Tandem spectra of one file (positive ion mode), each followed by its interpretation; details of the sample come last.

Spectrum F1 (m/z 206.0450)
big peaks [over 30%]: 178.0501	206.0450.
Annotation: Ion formula C10H8NO4+; adduct and structure open. (p = 0.99). Energy setting: 20.
Peak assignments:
  178.0501 = C9H8NO3+ loss of CO
  206.0450 = C10H8NO4+ precursor
Possible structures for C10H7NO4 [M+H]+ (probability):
  0.13 xanthurenic acid, O=C(O)c1cc(O)c2cccc(O)c2n1
  0.87 something else

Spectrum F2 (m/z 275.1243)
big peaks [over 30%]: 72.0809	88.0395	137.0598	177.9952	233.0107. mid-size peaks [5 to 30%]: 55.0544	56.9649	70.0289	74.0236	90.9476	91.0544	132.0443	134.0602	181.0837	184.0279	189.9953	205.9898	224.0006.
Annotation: Likely formula C11H18N2O6 ([M+H]+, ion C11H19N2O6+). (p = 0.96). Energy setting: 50.
Peak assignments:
  55.0544 = C4H7+
  70.0289 = C3H4NO+
  72.0809 = C4H10N+
  74.0236 = C2H4NO2+
  88.0395 = C3H6NO2+
  91.0544 = C7H7+
  132.0443 = C8H6NO+
  134.0602 = C8H8NO+
  137.0598 = C8H9O2+

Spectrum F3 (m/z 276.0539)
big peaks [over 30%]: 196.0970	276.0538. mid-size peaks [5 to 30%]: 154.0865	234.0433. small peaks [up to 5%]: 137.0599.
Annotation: Ion formula C10H14NO6S+; adduct and structure open. (p = 0.97). Energy setting: 10.
Peak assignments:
  137.0599 = C8H9O2+
  154.0865 = C8H12NO2+
  196.0970 = C10H14NO3+ loss of SO3
  234.0433 = C8H12NO5S+ loss of C2H2O
  276.0538 = C10H14NO6S+ precursor

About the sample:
Organism listed for the study: Homo sapiens
Project: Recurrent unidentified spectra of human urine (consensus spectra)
